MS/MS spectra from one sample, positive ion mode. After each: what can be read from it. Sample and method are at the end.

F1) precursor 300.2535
170.1173 ... 999 [C9H16NO2+]; 268.1989 ... 709; 283.1904 ... 695; 268.2270 ... 587 [C16H30NO2+]; 95.0853 ... 551 [C7H11+]; 250.1882 ... 470; 81.0696 ... 463 [C6H9+]; 69.0696 ... 421 [C5H9+]; 107.0853 ... 399 [C8H11+]; 109.1010 ... 397 [C8H13+]; 71.0852 ... 347 [C5H11+]; 57.0697 ... 316 [C4H9+]; 83.0852 ... 289 [C6H11+]; 222.1936 ... 259; 133.1010 ... 246 [C10H13+]; 241.1220 ... 245; 123.1165 ... 244 [C9H15+]; 121.1009 ... 242 [C9H13+]; 97.1010 ... 238 [C7H13+]; 135.0804 ... 235 [C9H11O+]; 209.1536 ... 225; 163.1480 ... 223 [C12H19+]; 125.0960 ... 214 [C8H13O+]; 93.0697 ... 207 [C7H9+]; 142.1223 ... 188; 240.1462 ... 184; 153.0912 ... 174 [C9H13O2+]; 67.0540 ... 172 [C5H7+]; 226.1667 ... 170; 99.0802 ... 168 [C6H11O+]; 269.1171 ... 163; 265.2158 ... 161 [C17H29O2+]; 105.0697 ... 160 [C8H9+]; 227.1067 ... 159; 119.0854 ... 156 [C9H11+]; 79.0540 ... 155 [C6H7+]
Assignment: Ion formula C17H34NO3+; adduct and structure open. tR 593 s.

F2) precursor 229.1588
229.1585 ... 999 [precursor]; 105.0697 ... 282 [C8H9+]; 107.0853 ... 205 [C8H11+]; 95.0853 ... 196 [C7H11+]; 169.1012 ... 193 [C13H13+]; 187.1116 ... 155 [C13H15O+]; 81.0696 ... 154 [C6H9+]; 161.0960 ... 144 [C11H13O+]; 119.0853 ... 141 [C9H11+]; 145.1010 ... 139 [C11H13+]; 173.0959 ... 136 [C12H13O+]; 183.1167 ... 128 [C14H15+]; 159.1167 ... 125 [C12H15+]; 131.0854 ... 123 [C10H11+]; 83.0852 ... 119 [C6H11+]; 211.1480 ... 116 [C16H19+]; 201.1272 ... 114 [C14H17O+]; 171.1167 ... 104 [C13H15+]; 155.0854 ... 99 [C12H11+]; 159.0803 ... 95 [C11H11O+]; 109.1010 ... 94 [C8H13+]; 69.0696 ... 88 [C5H9+]; 93.0697 ... 87 [C7H9+]; 173.1323 ... 84 [C13H17+]; 133.1010 ... 83 [C10H13+]; 143.0854 ... 82 [C11H11+]; 55.0541 ... 80 [C4H7+]; 157.1011 ... 78 [C12H13+]; 91.0540 ... 72 [C7H7+]; 67.0540 ... 68 [C5H7+]; 211.1116 ... 66; 185.1324 ... 64 [C14H17+]; 109.0646 ... 58 [C7H9O+]; 201.1637 ... 56 [C15H21+]; 79.0540 ... 54 [C6H7+]; 141.0697 ... 53 [C11H9+]
Assignment: Ion formula C16H21O+; adduct and structure open. tR 594 s.

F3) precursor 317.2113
317.2108 ... 999 [precursor]; 257.1531 ... 132 [C17H21O2+]; 271.2053 ... 95 [C19H27O+]; 285.1479 ... 92; 149.0958 ... 83 [C10H13O+]; 175.1113 ... 75 [C12H15O+]; 95.0852 ... 69 [C7H11+]; 119.0852 ... 68 [C9H11+]; 243.1376 ... 65 [C16H19O2+]; 299.2003 ... 65 [C20H27O2+]; 107.0852 ... 63 [C8H11+]; 109.1009 ... 61 [C8H13+]; 133.1008 ... 60 [C10H13+]; 225.1270 ... 60; 121.1008 ... 59 [C9H13+]; 159.1165 ... 53 [C12H15+]; 239.1427 ... 53 [C17H19O+]; 299.1638 ... 53; 81.0695 ... 51 [C6H9+]; 183.1166 ... 51 [C14H15+]; 197.1320 ... 50 [C15H17+]; 93.0695 ... 49 [C7H9+]; 235.1689 ... 48 [C15H23O2+]; 285.1847 ... 48 [C19H25O2+]; 105.0696 ... 47 [C8H9+]; 145.1008 ... 47 [C11H13+]; 201.1271 ... 46 [C14H17O+]; 161.0957 ... 43 [C11H13O+]; 189.1270 ... 40 [C13H17O+]; 173.1321 ... 39 [C13H17+]; 211.1479 ... 39 [C16H19+]; 257.1896 ... 38 [C18H25O+]; 147.1165 ... 38 [C11H15+]; 135.0801 ... 38 [C9H11O+]; 131.0853 ... 38 [C10H11+]; 67.0540 ... 38 [C5H7+]
Assignment: Ion formula C20H29O3+; adduct and structure open. tR 595 s.

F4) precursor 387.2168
387.2158 ... 999 [precursor]; 355.1905 ... 254 [C22H27O4+]; 327.1956 ... 220 [C21H27O3+]; 369.2059 ... 168 [C23H29O4+]; 95.0853 ... 164 [C7H11+]; 121.1010 ... 154 [C9H13+]; 133.1011 ... 153 [C10H13+]; 81.0697 ... 145 [C6H9+]; 109.1010 ... 136 [C8H13+]; 119.0854 ... 134 [C9H11+]; 327.1589 ... 133 [C20H23O4+]; 313.1794 ... 132 [C20H25O3+]; 309.1850 ... 130 [C21H25O2+]; 107.0853 ... 128 [C8H11+]; 93.0697 ... 126 [C7H9+]; 159.1167 ... 124 [C12H15+]; 295.1692 ... 123 [C20H23O2+]; 225.1273 ... 110 [C16H17O+]; 337.1799 ... 105 [C22H25O3+]; 355.1535 ... 104; 109.0646 ... 100 [C7H9O+]; 157.1012 ... 97 [C12H13+]; 211.1116 ... 97 [C15H15O+]; 369.2427 ... 93; 171.1167 ... 91 [C13H15+]; 199.1115 ... 91 [C14H15O+]; 183.1167 ... 90 [C14H15+]; 135.0802 ... 89 [C9H11O+]; 145.1010 ... 87 [C11H13+]; 253.1224 ... 87 [C17H17O2+]; 123.0803 ... 87 [C8H11O+]; 239.1427 ... 87 [C17H19O+]; 105.0697 ... 85 [C8H9+]; 295.1331 ... 85; 135.1167 ... 84 [C10H15+]; 173.0960 ... 83 [C12H13O+]
Assignment: Ion formula C23H31O5+; adduct and structure open. tR 595 s.

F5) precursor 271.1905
119.0854 ... 999 [C9H11+]; 161.0961 ... 396; 133.1012 ... 342 [C10H13+]; 105.0698 ... 252 [C8H9+]; 245.1902 ... 247; 143.0855 ... 158 [C11H11+]; 131.0855 ... 104 [C10H11+]; 171.1169 ... 103 [C13H15+]; 213.1275 ... 98; 157.1012 ... 96 [C12H13+]; 255.1746 ... 96; 145.1012 ... 90 [C11H13+]; 91.0541 ... 88 [C7H7+]; 213.1640 ... 74; 175.1118 ... 72 [C12H15O+]; 185.1325 ... 67 [C14H17+]; 199.1118 ... 62; 93.0697 ... 61 [C7H9+]; 199.1483 ... 59 [C15H19+]; 81.0697 ... 59 [C6H9+]; 159.1169 ... 55 [C12H15+]; 133.0648 ... 54 [C9H9O+]; 117.0698 ... 50 [C9H9+]; 147.1168 ... 49 [C11H15+]; 95.0853 ... 48 [C7H11+]; 147.0804 ... 45 [C10H11O+]; 107.0854 ... 43 [C8H11+]; 121.1011 ... 43 [C9H13+]; 195.1170 ... 42; 185.0961 ... 41; 189.1275 ... 41 [C13H17O+]; 237.1640 ... 38; 227.1795 ... 38; 173.0961 ... 38; 213.0911 ... 38; 79.0540 ... 37
Assignment: Likely formula C15H26O4 ([M+H]+, ion C15H27O4+). tR 597 s.

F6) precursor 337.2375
273.1847 ... 999 [C18H25O2+]; 119.0855 ... 257 [C9H11+]; 161.0961 ... 187 [C11H13O+]; 245.1899 ... 154 [C17H25O+]; 305.2108 ... 142 [C19H29O3+]; 133.1012 ... 127 [C10H13+]; 337.2357 ... 85 [precursor]; 95.0854 ... 57 [C7H11+]; 255.1743 ... 56 [C18H23O+]; 105.0698 ... 56 [C8H9+]; 121.1012 ... 53 [C9H13+]; 175.1117 ... 47 [C12H15O+]; 107.0854 ... 46 [C8H11+]; 81.0698 ... 44 [C6H9+]; 109.1011 ... 44 [C8H13+]; 93.0698 ... 43 [C7H9+]; 143.0855 ... 42 [C11H11+]; 145.1012 ... 37; 131.0855 ... 36; 157.1012 ... 36; 287.1640 ... 34; 135.0804 ... 34; 147.1169 ... 33; 319.2263 ... 32; 149.0961 ... 30; 135.1167 ... 30
Assignment: Ion formula C20H33O4+; adduct and structure open. tR 597 s.

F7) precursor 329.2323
201.1637 ... 999 [C15H21+]; 219.1743 ... 852 [C15H23O+]; 95.0853 ... 697 [C7H11+]; 251.2006 ... 666 [C16H27O2+]; 81.0697 ... 589 [C6H9+]; 109.1010 ... 454 [C8H13+]; 135.1167 ... 432 [C10H15+]; 121.1010 ... 411 [C9H13+]; 67.0541 ... 230 [C5H7+]; 137.0960 ... 211 [C9H13O+]; 123.1167 ... 211 [C9H15+]; 145.1011 ... 203 [C11H13+]; 119.0853 ... 202 [C9H11+]; 133.1011 ... 198 [C10H13+]; 265.1797 ... 198 [C16H25O3+]; 139.0752 ... 179 [C8H11O2+]; 247.1691 ... 170 [C16H23O2+]; 107.0854 ... 162 [C8H11+]; 83.0852 ... 161 [C6H11+]; 203.1793 ... 143 [C15H23+]; 93.0698 ... 126 [C7H9+]; 153.0909 ... 126 [C9H13O2+]; 97.1010 ... 124 [C7H13+]; 131.0854 ... 117 [C10H11+]; 69.0697 ... 112 [C5H9+]; 173.1324 ... 108 [C13H17+]; 123.0802 ... 107 [C8H11O+]; 221.1900 ... 101 [C15H25O+]; 147.1167 ... 98 [C11H15+]; 149.0959 ... 98 [C10H13O+]; 177.1637 ... 98 [C13H21+]; 159.1168 ... 97 [C12H15+]; 125.0959 ... 95 [C8H13O+]; 237.1848 ... 88 [C15H25O2+]; 229.1585 ... 81 [C16H21O+]; 283.1904 ... 80 [C16H27O4+]
Assignment: Likely formula C18H32O5 ([M+H]+, ion C18H33O5+). tR 598 s.

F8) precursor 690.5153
284.2946 ... 999 [C18H38NO+]; 690.5148 ... 672 [precursor]; 474.3422 ... 596 [C25H48NO7+]; 326.3052 ... 162 [C20H40NO2+]; 500.4668 ... 156 [C30H62NO4+]; 266.2841 ... 125 [C18H36N+]; 173.0442 ... 115 [C7H9O5+]; 456.3317 ... 104 [C25H46NO6+]; 155.0338 ... 100 [C7H7O4+]; 113.0231 ... 78 [C5H5O3+]; 172.0603 ... 71 [C7H10NO4+]; 438.3204 ... 62; 85.0282 ... 62 [C4H5O2+]; 254.2843 ... 58 [C17H36N+]; 95.0854 ... 58 [C7H11+]; 240.2682 ... 49 [C16H34N+]; 81.0697 ... 47 [C6H9+]; 109.1010 ... 47 [C8H13+]; 367.3080 ... 46; 131.0338 ... 41 [C5H7O4+]; 97.1008 ... 34
Assignment: C37H72NO10+ fits the precursor and fragments; [M+H]+ of C37H71NO10. Structure not assigned. tR 598 s.

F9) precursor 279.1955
95.0853 ... 999 [C7H11+]; 247.1691 ... 900 [C16H23O2+]; 137.0959 ... 793 [C9H13O+]; 81.0696 ... 725 [C6H9+]; 219.1742 ... 699 [C15H23O+]; 109.1009 ... 619 [C8H13+]; 279.1953 ... 615 [precursor]; 67.0540 ... 470 [C5H7+]; 121.1009 ... 387 [C9H13+]; 107.0853 ... 362 [C8H11+]; 135.1166 ... 351 [C10H15+]; 145.1010 ... 338 [C11H13+]; 93.0697 ... 320 [C7H9+]; 69.0696 ... 312 [C5H9+]; 201.1637 ... 305 [C15H21+]; 233.1322 ... 266; 119.0853 ... 250 [C9H11+]; 219.1377 ... 240 [C14H19O2+]; 133.1009 ... 226 [C10H13+]; 123.1165 ... 221 [C9H15+]; 57.0698 ... 216 [C4H9+]; 159.1166 ... 208 [C12H15+]; 83.0852 ... 201 [C6H11+]; 151.1116 ... 194 [C10H15O+]; 173.1322 ... 188 [C13H17+]; 97.0644 ... 177 [C6H9O+]; 105.0696 ... 171 [C8H9+]; 229.1586 ... 165 [C16H21O+]; 111.0802 ... 165 [C7H11O+]; 163.1116 ... 165 [C11H15O+]; 131.0853 ... 165 [C10H11+]; 149.1323 ... 156 [C11H17+]; 123.0801 ... 152 [C8H11O+]; 147.1165 ... 147 [C11H15+]; 135.0802 ... 143 [C9H11O+]; 149.0959 ... 143 [C10H13O+]
Assignment: Ion formula C17H27O3+; adduct and structure open. tR 598 s.

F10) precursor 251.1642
111.0439 ... 999 [C6H7O2+]; 83.0489 ... 495 [C5H7O+]; 251.1644 ... 427 [precursor]; 95.0853 ... 352 [C7H11+]; 195.1744 ... 326 [C13H23O+]; 81.0696 ... 297 [C6H9+]; 67.0540 ... 245 [C5H7+]; 93.0697 ... 232 [C7H9+]; 121.1010 ... 199 [C9H13+]; 107.0853 ... 192 [C8H11+]; 55.0177 ... 148 [C3H3O+]; 79.0540 ... 146 [C6H7+]; 109.1010 ... 144 [C8H13+]; 97.0645 ... 144 [C6H9O+]; 223.1693 ... 142 [C14H23O2+]; 125.0595 ... 135 [C7H9O2+]; 69.0696 ... 134 [C5H9+]; 135.1166 ... 126 [C10H15+]; 177.1636 ... 118 [C13H21+]; 139.0752 ... 106 [C8H11O2+]; 55.0541 ... 93 [C4H7+]; 83.0852 ... 90 [C6H11+]; 129.0544 ... 90 [C6H9O3+]; 85.0282 ... 77 [C4H5O2+]; 99.0438 ... 74 [C5H7O2+]; 145.1010 ... 72 [C11H13+]; 131.0854 ... 69 [C10H11+]; 153.0910 ... 69 [C9H13O2+]; 119.0853 ... 63 [C9H11+]; 105.0696 ... 62 [C8H9+]; 187.1480 ... 62 [C14H19+]; 91.0540 ... 62 [C7H7+]; 135.0803 ... 60 [C9H11O+]; 205.1587 ... 58 [C14H21O+]; 137.0596 ... 56 [C8H9O2+]; 123.1166 ... 53 [C9H15+]
Assignment: Ion formula C15H23O3+; adduct and structure open. tR 600 s.

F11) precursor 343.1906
343.1901 ... 999 [precursor]; 311.1640 ... 726 [C20H23O3+]; 269.1534 ... 594 [C18H21O2+]; 283.1692 ... 281 [C19H23O2+]; 265.1587 ... 142 [C19H21O+]; 81.0696 ... 131 [C6H9+]; 95.0853 ... 125 [C7H11+]; 325.1796 ... 119 [C21H25O3+]; 133.1010 ... 118 [C10H13+]; 223.1479 ... 118 [C17H19+]; 251.1429 ... 116 [C18H19O+]; 293.1534 ... 116 [C20H21O2+]; 145.1010 ... 108 [C11H13+]; 107.0853 ... 105 [C8H11+]; 93.0697 ... 104 [C7H9+]; 159.1167 ... 101 [C12H15+]; 109.1010 ... 101 [C8H13+]; 149.0959 ... 98 [C10H13O+]; 283.1325 ... 98 [C18H19O3+]; 209.1322 ... 97 [C16H17+]; 121.1009 ... 97 [C9H13+]; 237.1272 ... 90 [C17H17O+]; 325.2161 ... 84; 69.0696 ... 82 [C5H9+]; 171.1166 ... 80 [C13H15+]; 201.1272 ... 80 [C14H17O+]; 187.1116 ... 78 [C13H15O+]; 157.1010 ... 76 [C12H13+]; 223.1116 ... 76 [C16H15O+]; 135.0803 ... 74 [C9H11O+]; 183.1167 ... 74 [C14H15+]; 237.1636 ... 73 [C18H21+]; 199.1117 ... 71 [C14H15O+]; 119.0852 ... 69 [C9H11+]; 241.1583 ... 67 [C17H21O+]; 161.0960 ... 66 [C11H13O+]
Assignment: Ion formula C21H27O4+; adduct and structure open. tR 602 s.

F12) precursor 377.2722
377.2701 ... 999 [precursor]; 263.2368 ... 656 [C18H31O+]; 245.2261 ... 512 [C18H29+]; 95.0852 ... 512 [C7H11+]; 81.0696 ... 505 [C6H9+]; 83.0852 ... 493 [C6H11+]; 97.1008 ... 471 [C7H13+]; 109.1009 ... 467 [C8H13+]; 69.0696 ... 452 [C5H9+]; 123.1165 ... 333 [C9H15+]; 299.2579 ... 308 [C18H35O3+]; 107.0852 ... 307 [C8H11+]; 71.0852 ... 256 [C5H11+]; 121.1009 ... 249 [C9H13+]; 133.1009 ... 245 [C10H13+]; 147.1166 ... 231 [C11H15+]; 119.0852 ... 226 [C9H11+]; 141.1271 ... 197 [C9H17O+]; 111.1166 ... 196 [C8H15+]; 161.1323 ... 194 [C12H17+]; 67.0540 ... 189 [C5H7+]; 345.2060 ... 178; 149.1323 ... 170 [C11H17+]; 93.0696 ... 163 [C7H9+]; 135.1166 ... 157 [C10H15+]; 137.0959 ... 153 [C9H13O+]; 105.0696 ... 149 [C8H9+]; 359.2585 ... 148; 123.0801 ... 141 [C8H11O+]; 175.1479 ... 139 [C13H19+]; 151.1115 ... 139 [C10H15O+]; 345.1692 ... 138; 345.2434 ... 137; 165.1272 ... 135 [C11H17O+]; 281.2474 ... 132 [C18H33O2+]; 137.1322 ... 118 [C10H17+]
Assignment: C20H41O4S+ fits the precursor and fragments; [M+H]+ of C20H40O4S. Structure not assigned. tR 603 s.

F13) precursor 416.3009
317.2109 ... 999 [C20H29O3+]; 349.2371 ... 618 [C21H33O4+]; 335.2214 ... 593 [C20H31O4+]; 289.2160 ... 351 [C19H29O2+]; 367.2477 ... 215 [C21H35O5+]; 299.2002 ... 131 [C20H27O2+]; 119.0854 ... 102 [C9H11+]; 121.1011 ... 97 [C9H13+]; 95.0855 ... 83 [C7H11+]; 135.1168 ... 79 [C10H15+]; 331.2265 ... 75 [C21H31O3+]; 81.0697 ... 71 [C6H9+]; 109.1011 ... 66 [C8H13+]; 307.2264 ... 61 [C19H31O3+]; 271.2057 ... 58 [C19H27O+]; 93.0699 ... 57 [C7H9+]; 193.1222 ... 54 [C12H17O2+]; 179.1066 ... 53 [C11H15O2+]; 381.2634 ... 52 [C22H37O5+]; 107.0854 ... 52 [C8H11+]; 120.0887 ... 49; 133.1012 ... 49 [C10H13+]; 123.0805 ... 47 [C8H11O+]; 83.0853 ... 43 [C6H11+]; 139.1117 ... 43 [C9H15O+]; 147.1167 ... 40 [C11H15+]; 149.1325 ... 40 [C11H17+]; 207.1377 ... 40 [C13H19O2+]; 384.2217 ... 40; 95.0489 ... 39; 163.1116 ... 39; 131.0856 ... 39; 303.2317 ... 38; 219.1378 ... 38; 105.0699 ... 38; 135.0804 ... 38
Assignment: Ion formula C22H42NO6+; adduct and structure open. tR 606 s.

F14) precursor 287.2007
287.2003 ... 999 [precursor]; 227.1428 ... 407 [C16H19O+]; 213.1635 ... 296 [C16H21+]; 171.1165 ... 259 [C13H15+]; 157.1010 ... 236 [C12H13+]; 185.1322 ... 229 [C14H17+]; 159.1166 ... 194 [C12H15+]; 213.1271 ... 191 [C15H17O+]; 145.1009 ... 191 [C11H13+]; 131.0853 ... 190 [C10H11+]; 227.1791 ... 185 [C17H23+]; 119.0852 ... 184 [C9H11+]; 143.0852 ... 182 [C11H11+]; 95.0851 ... 168 [C7H11+]; 199.1115 ... 155 [C14H15O+]; 121.1009 ... 147 [C9H13+]; 209.1322 ... 147 [C16H17+]; 255.1377 ... 146; 185.0958 ... 143 [C13H13O+]; 107.0852 ... 137 [C8H11+]; 133.1009 ... 135 [C10H13+]; 199.1479 ... 134 [C15H19+]; 269.1535 ... 128; 255.1741 ... 125 [C18H23O+]; 81.0695 ... 124 [C6H9+]; 173.1322 ... 122 [C13H17+]; 117.0695 ... 121 [C9H9+]; 93.0696 ... 115 [C7H9+]; 227.1065 ... 112; 69.0696 ... 108 [C5H9+]; 105.0696 ... 106 [C8H9+]; 213.0908 ... 94; 245.1531 ... 93 [C16H21O2+]; 269.1897 ... 90 [C19H25O+]; 129.0697 ... 86 [C10H9+]; 259.1691 ... 84 [C17H23O2+]
Assignment: Ion formula C19H27O2+; adduct and structure open. tR 606 s.

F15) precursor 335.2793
89.0593 ... 999; 133.0855 ... 318; 71.0851 ... 295 [C5H11+]; 85.1008 ... 275 [C6H13+]; 195.1221 ... 198 [C8H19O5+]; 303.1947 ... 177; 317.2105 ... 113; 95.0851 ... 110 [C7H11+]; 81.0695 ... 95 [C6H9+]; 317.2466 ... 88; 261.1843 ... 82; 121.1007 ... 81 [C9H13+]; 119.0851 ... 80 [C9H11+]; 109.1008 ... 79 [C8H13+]; 133.1008 ... 74 [C10H13+]; 335.2786 ... 70 [precursor]; 107.0852 ... 68 [C8H11+]; 93.0695 ... 68 [C7H9+]; 135.1164 ... 65 [C10H15+]; 177.1116 ... 64; 288.8790 ... 62; 83.0851 ... 60 [C6H11+]; 275.2001 ... 59; 107.0699 ... 57 [C4H11O3+]; 123.0800 ... 57 [C8H11O+]; 285.1842 ... 55; 299.1635 ... 55; 69.0696 ... 54 [C5H9+]; 109.0644 ... 53 [C7H9O+]; 151.0961 ... 53 [C6H15O4+]; 145.1008 ... 50 [C11H13+]; 159.1164 ... 49 [C12H15+]; 105.0695 ... 49 [C8H9+]; 149.0957 ... 49 [C10H13O+]; 130.0859 ... 47; 147.1164 ... 45 [C11H15+]
Assignment: Likely formula C18H38O5 ([M+H]+, ion C18H39O5+). tR 607 s.
Structure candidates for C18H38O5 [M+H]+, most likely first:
- 2-[2-[2-(2-decoxyethoxy)ethoxy]ethoxy]ethanol, CCCCCCCCCCOCCOCCOCCOCCO 30%
- 2-[2-[2-[2-(3-methylnonoxy)ethoxy]ethoxy]ethoxy]ethanol, CCCCCCC(C)CCOCCOCCOCCOCCO 7%
- 2-[2-[2-[2-(8-methylnonoxy)ethoxy]ethoxy]ethoxy]ethanol, CC(C)CCCCCCCOCCOCCOCCOCCO 6%
- 2-[2-[2-[2-(7-methylnonoxy)ethoxy]ethoxy]ethoxy]ethanol, CCC(C)CCCCCCOCCOCCOCCOCCO 3%
- other 54%

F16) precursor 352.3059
89.0593 ... 999; 195.1222 ... 500 [C8H19O5+]; 335.2783 ... 475 [C18H39O5+]; 133.0855 ... 400; 85.1008 ... 260 [C6H13+]; 95.0851 ... 222 [C7H11+]; 71.0851 ... 204 [C5H11+]; 83.0851 ... 119 [C6H11+]; 69.0696 ... 111 [C5H9+]; 81.0695 ... 109 [C6H9+]; 177.1115 ... 109; 293.1531 ... 109; 107.0852 ... 107 [C8H11+]; 105.0695 ... 107 [C8H9+]; 109.1008 ... 107 [C8H13+]; 133.1008 ... 107 [C10H13+]; 121.1009 ... 105 [C9H13+]; 107.0700 ... 99 [C4H11O3+]; 93.0694 ... 98 [C7H9+]; 119.0851 ... 94 [C9H11+]; 251.1424 ... 88; 123.0802 ... 83 [C8H11O+]; 335.2202 ... 81; 135.0802 ... 80 [C9H11O+]; 97.1008 ... 79 [C7H13+]; 321.1475 ... 71; 159.1164 ... 70 [C12H15+]; 135.1165 ... 70 [C10H15+]; 317.2106 ... 70; 151.0964 ... 70 [C6H15O4+]; 325.1795 ... 68; 149.0956 ... 68 [C10H13O+]; 151.1111 ... 68 [C10H15O+]; 67.0539 ... 67 [C5H7+]; 165.0911 ... 67; 285.1854 ... 67
Assignment: Likely formula C18H38O5 ([M+NH4]+, ion C18H42NO5+). tR 607 s.
Structure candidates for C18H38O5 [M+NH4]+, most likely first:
- 2-[2-[2-(2-decoxyethoxy)ethoxy]ethoxy]ethanol, CCCCCCCCCCOCCOCCOCCOCCO 19%
- other 81%

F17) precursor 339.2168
307.1909 ... 999 [C18H27O4+]; 107.0854 ... 441 [C8H11+]; 123.0803 ... 424 [C8H11O+]; 95.0853 ... 417 [C7H11+]; 265.1589 ... 400; 125.0960 ... 363 [C8H13O+]; 81.0696 ... 355 [C6H9+]; 289.1802 ... 339 [C18H25O3+]; 97.1009 ... 337 [C7H13+]; 121.1010 ... 331 [C9H13+]; 83.0853 ... 327 [C6H11+]; 279.1749 ... 325; 109.1010 ... 321 [C8H13+]; 339.2157 ... 320 [precursor]; 119.0854 ... 289 [C9H11+]; 93.0697 ... 287 [C7H9+]; 261.1851 ... 285 [C17H25O2+]; 69.0697 ... 281 [C5H9+]; 133.1012 ... 268 [C10H13+]; 307.1700 ... 250; 279.1380 ... 244; 135.0804 ... 237 [C9H11O+]; 321.1854 ... 226; 67.0540 ... 221 [C5H7+]; 131.0855 ... 215 [C10H11+]; 275.1645 ... 211 [C17H23O3+]; 203.1280 ... 210 [C10H19O4+]; 257.1538 ... 193 [C17H21O2+]; 223.1483 ... 189 [C17H19+]; 135.1167 ... 184 [C10H15+]; 137.0961 ... 183 [C9H13O+]; 105.0697 ... 181 [C8H9+]; 145.1011 ... 181 [C11H13+]; 147.1168 ... 176 [C11H15+]; 159.1168 ... 174 [C12H15+]; 237.1276 ... 172 [C17H17O+]
Assignment: Ion formula C19H31O5+; adduct and structure open. tR 607 s.

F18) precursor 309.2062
277.1800 ... 999 [C17H25O3+]; 249.1849 ... 507 [C16H25O2+]; 221.1535 ... 426 [C14H21O2+]; 95.0852 ... 161 [C7H11+]; 81.0695 ... 144 [C6H9+]; 109.1008 ... 142 [C8H13+]; 69.0695 ... 141 [C5H9+]; 107.0852 ... 138 [C8H11+]; 147.1165 ... 118 [C11H15+]; 121.1009 ... 114 [C9H13+]; 133.1009 ... 110 [C10H13+]; 93.0695 ... 106 [C7H9+]; 309.2057 ... 100 [precursor]; 109.0645 ... 95 [C7H9O+]; 203.1793 ... 95 [C15H23+]; 119.0852 ... 87 [C9H11+]; 277.2162 ... 85; 249.1274 ... 84; 83.0851 ... 83 [C6H11+]; 123.1164 ... 80 [C9H15+]; 135.1165 ... 79 [C10H15+]; 249.1633 ... 75; 149.1322 ... 73 [C11H17+]; 67.0538 ... 71 [C5H7+]; 145.1009 ... 66 [C11H13+]; 161.0959 ... 64 [C11H13O+]; 105.0695 ... 64 [C8H9+]; 291.2319 ... 64; 151.0751 ... 63 [C9H11O2+]; 157.1010 ... 62 [C12H13+]; 137.0959 ... 60 [C9H13O+]; 221.1902 ... 60 [C15H25O+]; 143.0851 ... 59 [C11H11+]; 259.1693 ... 59 [C17H23O2+]; 165.0907 ... 58 [C10H13O2+]; 123.0800 ... 57 [C8H11O+]
Assignment: Ion formula C18H29O4+; adduct and structure open. tR 608 s.

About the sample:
Acquired on: Orbitrap Fusion Lumos
Material: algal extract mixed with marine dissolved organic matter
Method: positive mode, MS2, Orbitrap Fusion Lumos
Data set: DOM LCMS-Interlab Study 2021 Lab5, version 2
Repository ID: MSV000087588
